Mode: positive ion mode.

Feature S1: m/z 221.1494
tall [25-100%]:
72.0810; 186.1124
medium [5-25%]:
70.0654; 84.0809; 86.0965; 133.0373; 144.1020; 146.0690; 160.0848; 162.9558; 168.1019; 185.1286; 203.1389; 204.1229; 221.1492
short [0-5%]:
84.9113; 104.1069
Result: Ion C9H21N2O4+, likely [M+H]+ of C9H20N2O4; structure open. Retention time: 0.2 min.
Annotated peaks: 70.0654 = C4H8N+ | 72.0810 = C4H10N+ | 84.0809 = C5H10N+ | 86.0965 = C5H12N+ | 144.1020 = C7H14NO2+ | 168.1019 = C9H14NO2+ | 185.1286 = C9H17N2O2+ | 186.1124 = C9H16NO3+ | 203.1389 = C9H19N2O3+ | 204.1229 = C9H18NO4+ | 221.1492 = C9H21N2O4+ precursor
Possible structures for C9H20N2O4 [M+H]+ (probability): NCCCCNCC(=O)C(O)C(O)CO (in silico) (0.18) | 2-(4-aminobutylamino)oxane-3,4,5-triol, NCCCCNC1OCC(O)C(O)C1O (0.07) | something else (0.75)

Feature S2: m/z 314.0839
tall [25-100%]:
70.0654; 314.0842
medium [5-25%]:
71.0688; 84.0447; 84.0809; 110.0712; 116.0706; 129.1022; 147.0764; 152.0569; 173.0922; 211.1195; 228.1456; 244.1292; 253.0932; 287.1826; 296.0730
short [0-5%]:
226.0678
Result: Composition C11H17NNaO8+; not identified further. Another ion of the same compound would help confirm this. Retention time: 0.3 min.
Annotated peaks: 70.0654 = C4H8N+ | 84.0447 = C4H6NO+ | 84.0809 = C5H10N+ | 116.0706 = C5H10NO2+ | 226.0678 = C8H13NNaO5+ | 296.0730 = C11H15NNaO7+ | 314.0842 = C11H17NNaO8+ precursor

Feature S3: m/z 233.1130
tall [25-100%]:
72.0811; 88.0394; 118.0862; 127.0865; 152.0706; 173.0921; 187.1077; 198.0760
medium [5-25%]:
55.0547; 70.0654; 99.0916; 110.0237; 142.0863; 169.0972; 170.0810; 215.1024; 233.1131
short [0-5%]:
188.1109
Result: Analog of aspartylleucine (CC(C)CC(NC(=O)C(N)CC(=O)O)C(=O)O); mass difference -14.0157, -CH2. 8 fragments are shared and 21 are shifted. Formula C9H16N2O5, [M+H]+. Probably one CH2 fewer (demethylated form or lower homolog); the site is not known. The formula is firmer than the structure. Retention time: 0.4 min.
Annotated peaks: 55.0547 = C4H7+ | 70.0654 = C4H8N+ | 72.0811 = C4H10N+ | 88.0394 = C3H6NO2+ | 99.0916 = C5H11N2+ | 110.0237 = C5H4NO2+ | 118.0862 = C5H12NO2+ | 127.0865 = C6H11N2O+ | 142.0863 = C7H12NO2+ | 152.0706 = C8H10NO2+ | 169.0972 = C8H13N2O2+ | 170.0810 = C8H12NO3+ | 173.0921 = C7H13N2O3+ | 187.1077 = C8H15N2O3+ | 198.0760 = C9H12NO4+ | 215.1024 = C9H15N2O4+ | 233.1131 = C9H17N2O5+ precursor

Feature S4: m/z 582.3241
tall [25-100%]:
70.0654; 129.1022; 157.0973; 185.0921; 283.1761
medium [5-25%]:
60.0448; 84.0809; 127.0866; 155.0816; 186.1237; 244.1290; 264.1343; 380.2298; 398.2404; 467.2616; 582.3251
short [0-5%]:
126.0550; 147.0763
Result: Ion C26H44N7O8+, likely [M+H]+ of C26H43N7O8; structure open. Retention time: 0.4 min.
Annotated peaks: 60.0448 = C2H6NO+ | 70.0654 = C4H8N+ | 84.0809 = C5H10N+ | 126.0550 = C6H8NO2+ | 127.0866 = C6H11N2O+ | 129.1022 = C6H13N2O+ | 147.0763 = C5H11N2O3+ | 155.0816 = C7H11N2O2+ | 157.0973 = C7H13N2O2+ | 185.0921 = C8H13N2O3+ | 186.1237 = C8H16N3O2+ | 244.1290 = C10H18N3O4+ | 264.1343 = C13H18N3O3+ | 380.2298 = C18H30N5O4+ | 398.2404 = C18H32N5O5+ | 467.2616 = C21H35N6O6+ | 582.3251 = C26H44N7O8+ precursor
Possible structures for C26H43N7O8 [M+H]+ (probability): NCCCCC(NC(=O)CNC(=O)C1CCCN1C(=O)C1CCCN1C(=O)C(N)CO)C(=O)N1CCCC1C(=O)O (in silico) (0.15) | something else (0.85)

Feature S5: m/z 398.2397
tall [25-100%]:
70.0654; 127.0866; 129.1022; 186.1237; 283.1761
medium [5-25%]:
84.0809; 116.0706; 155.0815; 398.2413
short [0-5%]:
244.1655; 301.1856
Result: Ion C18H32N5O5+, likely [M+H]+ of C18H31N5O5; structure open. Likely class: Polypeptides. Retention time: 0.4 min.
Annotated peaks: 70.0654 = C4H8N+ | 84.0809 = C5H10N+ | 116.0706 = C5H10NO2+ | 127.0866 = C6H11N2O+ | 129.1022 = C6H13N2O+ | 155.0815 = C7H11N2O2+ | 186.1237 = C8H16N3O2+ | 244.1655 = C11H22N3O3+ | 283.1761 = C13H23N4O3+ | 398.2413 = C18H32N5O5+ precursor
Possible structures for C18H31N5O5 [M+H]+ (probability): NCCCCC(NC(=O)CNC(=O)C1CCCN1)C(=O)N1CCCC1C(=O)O (in silico) (0.22) | something else (0.78)

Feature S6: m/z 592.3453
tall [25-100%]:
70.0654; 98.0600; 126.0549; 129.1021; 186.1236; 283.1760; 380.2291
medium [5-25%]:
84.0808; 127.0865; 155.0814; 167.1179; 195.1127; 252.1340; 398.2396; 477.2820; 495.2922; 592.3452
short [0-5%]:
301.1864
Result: Ion C28H46N7O7+, likely [M+H]+ of C28H45N7O7; structure open. Retention time: 0.5 min.
Annotated peaks: 70.0654 = C4H8N+ | 84.0808 = C5H10N+ | 98.0600 = C5H8NO+ | 126.0549 = C6H8NO2+ | 127.0865 = C6H11N2O+ | 129.1021 = C6H13N2O+ | 155.0814 = C7H11N2O2+ | 167.1179 = C9H15N2O+ | 186.1236 = C8H16N3O2+ | 195.1127 = C10H15N2O2+ | 252.1340 = C12H18N3O3+ | 301.1864 = C13H25N4O4+ | 380.2291 = C18H30N5O4+ | 398.2396 = C18H32N5O5+ | 477.2820 = C23H37N6O5+ | 495.2922 = C23H39N6O6+ | 592.3452 = C28H46N7O7+ precursor
Possible structures for C28H45N7O7 [M+H]+ (probability): NCCCCC(NC(=O)CNC(=O)C1CCCN1C(=O)C1CCCN1C(=O)C1CCCN1)C(=O)N1CCCC1C(=O)O (in silico) (0.20) | something else (0.80)

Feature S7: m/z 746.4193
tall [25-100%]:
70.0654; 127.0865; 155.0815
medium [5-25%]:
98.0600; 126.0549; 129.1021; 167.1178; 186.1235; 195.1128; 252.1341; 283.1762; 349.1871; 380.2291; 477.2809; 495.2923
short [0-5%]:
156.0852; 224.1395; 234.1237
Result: Ion C35H56N9O9+, likely [M+H]+ of C35H55N9O9; structure open. Retention time: 0.5 min.
Annotated peaks: 70.0654 = C4H8N+ | 98.0600 = C5H8NO+ | 126.0549 = C6H8NO2+ | 127.0865 = C6H11N2O+ | 129.1021 = C6H13N2O+ | 155.0815 = C7H11N2O2+ | 167.1178 = C9H15N2O+ | 186.1235 = C8H16N3O2+ | 195.1128 = C10H15N2O2+ | 252.1341 = C12H18N3O3+ | 495.2923 = C23H39N6O6+
Possible structures for C35H55N9O9 [M+H]+ (probability): NCCCCC(NC(=O)CNC(=O)C1CCCN1C(=O)C1CCCN1C(=O)C1CCCN1C(=O)C1CCCN1C(=O)CN)C(=O)N1CCCC1C(=O)O (in silico) (0.15) | something else (0.85)

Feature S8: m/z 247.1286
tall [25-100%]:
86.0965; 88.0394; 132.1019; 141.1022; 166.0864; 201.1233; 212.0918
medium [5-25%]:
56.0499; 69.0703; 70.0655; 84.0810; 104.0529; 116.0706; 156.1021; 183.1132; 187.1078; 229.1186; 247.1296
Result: C10H18N2O5, seen as [M+H]+. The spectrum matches aspartylleucine, CC(C)CC(NC(=O)C(N)CC(=O)O)C(=O)O (MSI level 2). A positional isomer or stereoisomer could give the same spectrum. Retention time: 0.6 min.
Annotated peaks: 56.0499 = C3H6N+ | 69.0703 = C5H9+ | 70.0655 = C4H8N+ | 84.0810 = C5H10N+ | 86.0965 = C5H12N+ | 88.0394 = C3H6NO2+ | 116.0706 = C5H10NO2+ | 132.1019 = C6H14NO2+ | 141.1022 = C7H13N2O+ | 156.1021 = C8H14NO2+ | 166.0864 = C9H12NO2+ | 183.1132 = C9H15N2O2+ | 187.1078 = C8H15N2O3+ | 201.1233 = C9H17N2O3+ | 212.0918 = C10H14NO4+ | 229.1186 = C10H17N2O4+ | 247.1296 = C10H19N2O5+ precursor

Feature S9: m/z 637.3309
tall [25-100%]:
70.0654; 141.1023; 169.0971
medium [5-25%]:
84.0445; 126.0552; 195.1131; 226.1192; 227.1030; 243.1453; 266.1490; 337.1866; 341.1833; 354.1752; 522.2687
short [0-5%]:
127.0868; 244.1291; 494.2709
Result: Ion C28H45N8O9+, likely [M+H]+ of C28H44N8O9; structure open. Retention time: 0.6 min.
Annotated peaks: 70.0654 = C4H8N+ | 84.0445 = C4H6NO+ | 126.0552 = C6H8NO2+ | 141.1023 = C7H13N2O+ | 169.0971 = C8H13N2O2+ | 195.1131 = C10H15N2O2+ | 226.1192 = C10H16N3O3+ | 227.1030 = C10H15N2O4+ | 243.1453 = C10H19N4O3+ | 354.1752 = C14H28NO9+
Possible structures for C28H44N8O9 [M+H]+ (probability): CC(N)C(=O)N1CCCC1C(=O)N1CCCC1C(=O)NC(C)C(=O)NCC(=O)NC(CCC(N)=O)C(=O)N1CCCC1C(=O)O (in silico) (0.10) | something else (0.90)

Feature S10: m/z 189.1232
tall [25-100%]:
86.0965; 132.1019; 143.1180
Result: Ion C8H17N2O3+, likely [M+H]+ of C8H16N2O3; structure open. Retention time: 0.6 min.
Annotated peaks: 86.0965 = C5H12N+ | 132.1019 = C6H14NO2+ | 143.1180 = C7H15N2O+
Possible structures for C8H16N2O3 [M+H]+ (probability): Gly-Ile, CCC(C)C(NC(=O)CN)C(=O)O (0.16) | Gly-Leu, CC(C)CC(NC(=O)CN)C(=O)O (0.12) | something else (0.72)

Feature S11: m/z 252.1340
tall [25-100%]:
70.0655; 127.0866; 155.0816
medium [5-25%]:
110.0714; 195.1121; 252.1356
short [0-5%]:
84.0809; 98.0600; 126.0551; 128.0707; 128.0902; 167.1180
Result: Best ion formula, uncertain: C12H18N3O3+. Retention time: 0.7 min.
Annotated peaks: 70.0655 = C4H8N+ | 98.0600 = C5H8NO+ | 110.0714 = C5H8N3+ | 126.0551 = C6H8NO2+ | 127.0866 = C6H11N2O+ | 155.0816 = C7H11N2O2+ | 195.1121 = C10H15N2O2+ | 252.1356 = C12H18N3O3+ precursor

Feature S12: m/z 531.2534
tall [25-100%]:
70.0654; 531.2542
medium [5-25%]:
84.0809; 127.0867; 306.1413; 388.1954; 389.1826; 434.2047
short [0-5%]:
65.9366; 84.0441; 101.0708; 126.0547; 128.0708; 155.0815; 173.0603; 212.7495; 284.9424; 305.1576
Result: Composition C23H36N6NaO7+; not identified further. Another ion of the same compound would help confirm this. Retention time: 0.7 min.
Annotated peaks: 70.0654 = C4H8N+ | 84.0441 = C4H6NO+ | 84.0809 = C5H10N+ | 101.0708 = C4H9N2O+ | 126.0547 = C6H8NO2+ | 127.0867 = C6H11N2O+ | 128.0708 = C6H10NO2+ | 155.0815 = C7H11N2O2+ | 173.0603 = C11H9O2+ | 306.1413 = C10H20N5O6+ | 388.1954 = C17H27N5NaO4+ | 531.2542 = C23H36N6NaO7+ precursor

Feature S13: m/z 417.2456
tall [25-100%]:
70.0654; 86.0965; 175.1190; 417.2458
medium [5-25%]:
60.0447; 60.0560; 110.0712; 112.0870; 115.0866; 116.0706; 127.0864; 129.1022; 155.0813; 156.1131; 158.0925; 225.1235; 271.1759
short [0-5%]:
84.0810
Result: Ion C17H33N6O6+, likely [M+H]+ of C17H32N6O6; structure open. Retention time: 0.8 min.
Annotated peaks: 60.0447 = C2H6NO+ | 70.0654 = C4H8N+ | 84.0810 = C5H10N+ | 86.0965 = C5H12N+ | 110.0712 = C5H8N3+ | 112.0870 = C5H10N3+ | 115.0866 = C5H11N2O+ | 116.0706 = C5H10NO2+ | 127.0864 = C6H11N2O+ | 129.1022 = C6H13N2O+ | 155.0813 = C7H11N2O2+ | 156.1131 = C7H14N3O+ | 158.0925 = C6H12N3O2+ | 175.1190 = C6H15N4O2+ | 225.1235 = C11H17N2O3+ | 271.1759 = C12H23N4O3+ | 417.2458 = C17H33N6O6+ precursor

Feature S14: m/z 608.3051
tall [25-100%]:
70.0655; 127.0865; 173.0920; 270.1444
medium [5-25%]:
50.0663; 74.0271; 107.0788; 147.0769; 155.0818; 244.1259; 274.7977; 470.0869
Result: Ion C27H42N7O9+, likely [M+H]+ of C27H41N7O9; structure open. Retention time: 1.2 min.
Annotated peaks: 70.0655 = C4H8N+ | 127.0865 = C6H11N2O+ | 147.0769 = C5H11N2O3+ | 155.0818 = C7H11N2O2+ | 173.0920 = C7H13N2O3+ | 244.1259 = C5H18N5O6+ | 270.1444 = C12H20N3O4+

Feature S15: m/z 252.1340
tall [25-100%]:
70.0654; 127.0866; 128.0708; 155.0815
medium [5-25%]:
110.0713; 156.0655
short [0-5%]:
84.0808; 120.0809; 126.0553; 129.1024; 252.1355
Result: Best ion formula, uncertain: C12H18N3O3+. Retention time: 1.4 min.
Annotated peaks: 70.0654 = C4H8N+ | 110.0713 = C5H8N3+ | 127.0866 = C6H11N2O+ | 128.0708 = C6H10NO2+ | 155.0815 = C7H11N2O2+ | 156.0655 = C7H10NO3+ | 252.1355 = C12H18N3O3+ precursor
Possible structures for C12H19N3O4 [M+H-H2O]+ (probability): Gly-Pro-Pro, NCC(=O)N1CCCC1C(=O)N1CCCC1C(=O)O (0.30) | something else (0.70)

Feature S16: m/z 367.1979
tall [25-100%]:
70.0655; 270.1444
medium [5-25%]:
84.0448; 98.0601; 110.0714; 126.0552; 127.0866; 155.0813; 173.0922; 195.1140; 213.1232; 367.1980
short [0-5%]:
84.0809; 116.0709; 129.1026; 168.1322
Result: Ion C17H27N4O5+, likely [M+H]+ of C17H26N4O5; structure open. Likely class: Polypeptides. Retention time: 1.4 min.
Annotated peaks: 70.0655 = C4H8N+ | 84.0448 = C4H6NO+ | 84.0809 = C5H10N+ | 98.0601 = C5H8NO+ | 110.0714 = C5H8N3+ | 116.0709 = C5H10NO2+ | 126.0552 = C6H8NO2+ | 127.0866 = C6H11N2O+ | 155.0813 = C7H11N2O2+ | 173.0922 = C7H13N2O3+ | 213.1232 = C10H17N2O3+ | 270.1444 = C12H20N3O4+ | 367.1980 = C17H27N4O5+ precursor
Possible structures for C17H26N4O5 [M+H]+ (probability): O=C(O)CNC(=O)C1CCCN1C(=O)C1CCCN1C(=O)C1CCCN1 (in silico) (0.09) | O=C(O)C1CCCN1C(=O)CNC(=O)C1CCCN1C(=O)C1CCCN1 (in silico) (0.07) | something else (0.84)

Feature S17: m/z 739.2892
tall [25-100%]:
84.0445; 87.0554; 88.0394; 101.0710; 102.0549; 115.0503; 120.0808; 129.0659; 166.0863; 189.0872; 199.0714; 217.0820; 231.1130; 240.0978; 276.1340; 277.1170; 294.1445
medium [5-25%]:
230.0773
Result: Ion C30H43N8O14+, likely [M+H]+ of C30H42N8O14; structure open. Retention time: 1.9 min.
Annotated peaks: 84.0445 = C4H6NO+ | 87.0554 = C3H7N2O+ | 88.0394 = C3H6NO2+ | 101.0710 = C4H9N2O+ | 102.0549 = C4H8NO2+ | 115.0503 = C4H7N2O2+ | 120.0808 = C8H10N+ | 129.0659 = C5H9N2O2+ | 166.0863 = C9H12NO2+ | 189.0872 = C7H13N2O4+ | 199.0714 = C8H11N2O4+ | 217.0820 = C8H13N2O5+ | 230.0773 = C8H12N3O5+ | 231.1130 = C13H15N2O2+ | 240.0978 = C10H14N3O4+ | 276.1340 = C14H18N3O3+ | 277.1170 = C12H15N5O3+• | 294.1445 = C14H20N3O4+

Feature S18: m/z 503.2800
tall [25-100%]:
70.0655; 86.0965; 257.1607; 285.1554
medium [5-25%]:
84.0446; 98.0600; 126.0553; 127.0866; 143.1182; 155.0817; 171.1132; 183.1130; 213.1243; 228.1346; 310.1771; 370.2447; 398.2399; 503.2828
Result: Ion C21H39N6O8+, likely [M+H]+ of C21H38N6O8; structure open. Likely class: Polypeptides. Retention time: 1.9 min.
Annotated peaks: 70.0655 = C4H8N+ | 84.0446 = C4H6NO+ | 86.0965 = C5H12N+ | 98.0600 = C5H8NO+ | 126.0553 = C6H8NO2+ | 127.0866 = C6H11N2O+ | 143.1182 = C7H15N2O+ | 155.0817 = C7H11N2O2+ | 171.1132 = C8H15N2O2+ | 183.1130 = C9H15N2O2+ | 213.1243 = C10H17N2O3+ | 228.1346 = C10H18N3O3+ | 257.1607 = C11H21N4O3+ | 310.1771 = C15H24N3O4+ | 398.2399 = C18H32N5O5+ | 503.2828 = C21H39N6O8+ precursor

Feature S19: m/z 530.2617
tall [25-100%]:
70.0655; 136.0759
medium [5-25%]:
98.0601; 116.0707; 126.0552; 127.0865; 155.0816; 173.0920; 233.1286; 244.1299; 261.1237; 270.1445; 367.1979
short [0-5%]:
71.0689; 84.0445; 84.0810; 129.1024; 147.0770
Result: Ion C26H36N5O7+, likely [M+H]+ of C26H35N5O7; structure open. Retention time: 2.2 min.
Annotated peaks: 70.0655 = C4H8N+ | 84.0810 = C5H10N+ | 98.0601 = C5H8NO+ | 116.0707 = C5H10NO2+ | 126.0552 = C6H8NO2+ | 127.0865 = C6H11N2O+ | 129.1024 = C6H13N2O+ | 136.0759 = C8H10NO+ | 147.0770 = C5H11N2O3+ | 155.0816 = C7H11N2O2+ | 173.0920 = C7H13N2O3+ | 233.1286 = C13H17N2O2+ | 244.1299 = C10H18N3O4+ | 261.1237 = C14H17N2O3+ | 270.1445 = C12H20N3O4+ | 367.1979 = C17H27N4O5+
Possible structures for C26H35N5O7 [M+H]+ (probability): NC(Cc1ccc(O)cc1)C(=O)N1CCCC1C(=O)N1CCCC1C(=O)NCC(=O)N1CCCC1C(=O)O (in silico) (0.19) | something else (0.81)

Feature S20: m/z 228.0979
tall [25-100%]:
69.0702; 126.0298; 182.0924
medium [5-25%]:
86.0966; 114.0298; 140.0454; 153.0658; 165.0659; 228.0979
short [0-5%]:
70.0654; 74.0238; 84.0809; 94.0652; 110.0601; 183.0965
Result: Ion C9H14N3O4+, likely [M+H]+ of C9H13N3O4; structure open. Likely class: Carboxylic acids and derivatives. Retention time: 2.3 min.
Annotated peaks: 69.0702 = C5H9+ | 74.0238 = C2H4NO2+ | 84.0809 = C5H10N+ | 86.0966 = C5H12N+ | 110.0601 = C6H8NO+ | 114.0298 = C3H4N3O2+ | 126.0298 = C4H4N3O2+ | 140.0454 = C5H6N3O2+ | 153.0658 = C7H9N2O2+ | 165.0659 = C8H9N2O2+ | 182.0924 = C8H12N3O2+ | 228.0979 = C9H14N3O4+ precursor
Possible structures for C9H13N3O4 [M+H]+ (probability): CC(C)CC(N=C1NC(=O)C(=O)N1)C(=O)O (in silico) (0.14) | something else (0.86)

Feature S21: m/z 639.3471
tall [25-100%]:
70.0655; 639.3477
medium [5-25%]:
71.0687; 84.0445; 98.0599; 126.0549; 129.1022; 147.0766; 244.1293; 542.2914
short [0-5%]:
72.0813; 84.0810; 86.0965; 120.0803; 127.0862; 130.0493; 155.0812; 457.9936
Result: Ion C31H48N6NaO7+, likely [M+Na]+ of C31H48N6O7; structure open. Another ion of the same compound would help confirm this. Retention time: 2.4 min.
Annotated peaks: 70.0655 = C4H8N+ | 72.0813 = C4H10N+ | 84.0445 = C4H6NO+ | 84.0810 = C5H10N+ | 86.0965 = C5H12N+ | 98.0599 = C5H8NO+ | 120.0803 = C8H10N+ | 126.0549 = C6H8NO2+ | 127.0862 = C6H11N2O+ | 129.1022 = C6H13N2O+ | 147.0766 = C5H11N2O3+ | 244.1293 = C10H18N3O4+ | 639.3477 = C31H48N6NaO7+ precursor

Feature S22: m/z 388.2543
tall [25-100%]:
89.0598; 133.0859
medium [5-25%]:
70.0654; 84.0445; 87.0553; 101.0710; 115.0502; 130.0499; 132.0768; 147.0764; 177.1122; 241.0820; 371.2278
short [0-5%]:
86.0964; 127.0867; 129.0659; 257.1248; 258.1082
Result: Composition C16H38NO9+; not identified further. Likely class: Organooxygen compounds. Retention time: 2.5 min.
Annotated peaks: 89.0598 = C4H9O2+ | 133.0859 = C6H13O3+ | 177.1122 = C8H17O4+ | 371.2278 = C16H35O9+

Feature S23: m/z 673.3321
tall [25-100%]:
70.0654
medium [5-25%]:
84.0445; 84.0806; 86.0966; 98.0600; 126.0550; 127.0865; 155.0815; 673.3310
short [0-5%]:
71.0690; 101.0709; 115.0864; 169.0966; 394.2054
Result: Ion C34H46N6NaO7+, likely [M+Na]+ of C34H46N6O7; structure open. Likely class: Polypeptides. Another ion of the same compound would help confirm this. Retention time: 2.7 min.
Annotated peaks: 70.0654 = C4H8N+ | 84.0445 = C4H6NO+ | 84.0806 = C5H10N+ | 86.0966 = C5H12N+ | 98.0600 = C5H8NO+ | 101.0709 = C4H9N2O+ | 126.0550 = C6H8NO2+ | 127.0865 = C6H11N2O+ | 155.0815 = C7H11N2O2+ | 169.0966 = C8H13N2O2+ | 673.3310 = C34H46N6NaO7+ precursor

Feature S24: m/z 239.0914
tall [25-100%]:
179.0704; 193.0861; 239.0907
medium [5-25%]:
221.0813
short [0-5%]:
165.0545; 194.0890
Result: Ion C12H15O5+, likely [M+H]+ of C12H14O5; structure open. Retention time: 3.0 min.
Annotated peaks: 179.0704 = C10H11O3+ | 193.0861 = C11H13O3+ | 221.0813 = C12H13O4+ | 239.0907 = C12H15O5+ precursor
Possible structures for C12H14O5 [M+H]+ (probability): 3-carboxy-4-methyl-5-propylene-2-furanpropanoic acid, CC=Cc1oc(CCC(=O)O)c(C(=O)O)c1C (0.19) | 3,4-dimethyl-5-carboxyethyl-2-furanacrylic acid, Cc1c(C=CC(=O)O)oc(CCC(=O)O)c1C (0.14) | CC1=CC(=O)C(CC(=O)O)(CC(=O)O)C(C)=C1 (0.04) | CC1=CC=C(C)C(CC(=O)O)(CC(=O)O)C1=O (0.03) | something else (0.60)

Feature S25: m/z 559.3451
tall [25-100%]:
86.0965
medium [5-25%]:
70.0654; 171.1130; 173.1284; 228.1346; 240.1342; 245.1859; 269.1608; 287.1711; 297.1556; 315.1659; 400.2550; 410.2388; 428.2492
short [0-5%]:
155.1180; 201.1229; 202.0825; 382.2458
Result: Ion C25H47N6O8+, likely [M+H]+ of C25H46N6O8; structure open. Retention time: 3.1 min.
Annotated peaks: 70.0654 = C4H8N+ | 86.0965 = C5H12N+ | 155.1180 = C8H15N2O+ | 171.1130 = C8H15N2O2+ | 173.1284 = C8H17N2O2+ | 201.1229 = C9H17N2O3+ | 202.0825 = C7H12N3O4+ | 228.1346 = C10H18N3O3+ | 240.1342 = C11H18N3O3+ | 245.1859 = C12H25N2O3+ | 269.1608 = C12H21N4O3+ | 287.1711 = C12H23N4O4+ | 315.1659 = C13H23N4O5+ | 382.2458 = C18H32N5O4+ | 400.2550 = C18H34N5O5+ | 410.2388 = C19H32N5O5+ | 428.2492 = C19H34N5O6+

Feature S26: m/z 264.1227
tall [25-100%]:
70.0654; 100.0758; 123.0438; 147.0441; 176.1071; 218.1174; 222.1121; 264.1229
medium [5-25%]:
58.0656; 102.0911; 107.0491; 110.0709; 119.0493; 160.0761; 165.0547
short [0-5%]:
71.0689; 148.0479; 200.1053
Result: Ion C14H18NO4+, likely [M+H]+ of C14H17NO4; structure open. Retention time: 3.2 min.
Annotated peaks: 58.0656 = C3H8N+ | 70.0654 = C4H8N+ | 100.0758 = C5H10NO+ | 102.0911 = C5H12NO+ | 107.0491 = C7H7O+ | 119.0493 = C8H7O+ | 123.0438 = C7H7O2+ | 147.0441 = C9H7O2+ | 160.0761 = C10H10NO+ | 165.0547 = C9H9O3+ | 176.1071 = C11H14NO+ | 218.1174 = C13H16NO2+ | 222.1121 = C12H16NO3+ | 264.1229 = C14H18NO4+ precursor
Possible structures for C14H17NO4 [M+H]+ (probability): CC(=O)C=C(C)NC(Cc1ccc(O)cc1)C(=O)O (in silico) (0.11) | something else (0.89)

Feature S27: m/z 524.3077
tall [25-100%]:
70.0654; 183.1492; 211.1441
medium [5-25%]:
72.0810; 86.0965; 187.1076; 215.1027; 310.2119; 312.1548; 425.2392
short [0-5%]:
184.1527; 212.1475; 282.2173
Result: Ion C25H42N5O7+, likely [M+H]+ of C25H41N5O7; structure open. Retention time: 3.2 min.
Annotated peaks: 70.0654 = C4H8N+ | 72.0810 = C4H10N+ | 86.0965 = C5H12N+ | 183.1492 = C10H19N2O+ | 187.1076 = C8H15N2O3+ | 211.1441 = C11H19N2O2+ | 215.1027 = C9H15N2O4+ | 282.2173 = C15H28N3O2+ | 310.2119 = C16H28N3O3+ | 312.1548 = C14H22N3O5+ | 425.2392 = C20H33N4O6+

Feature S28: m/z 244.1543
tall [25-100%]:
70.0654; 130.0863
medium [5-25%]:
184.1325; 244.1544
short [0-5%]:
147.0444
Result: Composition C12H22NO4+; not identified further. Retention time: 3.5 min.
Annotated peaks: 70.0654 = C4H8N+ | 130.0863 = C6H12NO2+ | 184.1325 = C10H18NO2+ | 244.1544 = C12H22NO4+ precursor

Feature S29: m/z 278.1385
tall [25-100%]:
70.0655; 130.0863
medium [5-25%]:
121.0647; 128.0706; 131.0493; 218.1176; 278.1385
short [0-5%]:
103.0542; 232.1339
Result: Ion C15H20NO4+, likely [M+H]+ of C15H19NO4; structure open. Likely class: Carboxylic acids and derivatives. Retention time: 3.8 min.
Annotated peaks: 70.0655 = C4H8N+ | 121.0647 = C8H9O+ | 128.0706 = C6H10NO2+ | 130.0863 = C6H12NO2+ | 131.0493 = C9H7O+ | 218.1176 = C13H16NO2+ | 278.1385 = C15H20NO4+ precursor
Possible structures for C15H19NO4 [M+H]+ (probability): COC(=O)C1CCCN1C(=O)C(O)Cc1ccccc1 (in silico) (0.21) | something else (0.79)

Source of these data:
Species: Homo sapiens
Mass spectrometer: Q Exactive
Preparation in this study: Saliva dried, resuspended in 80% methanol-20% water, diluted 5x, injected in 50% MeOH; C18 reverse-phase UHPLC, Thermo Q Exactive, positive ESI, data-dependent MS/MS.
Time: waking
Material: saliva
Extract: 80% methanol
Study: SEED - Saliva Dataset
Repository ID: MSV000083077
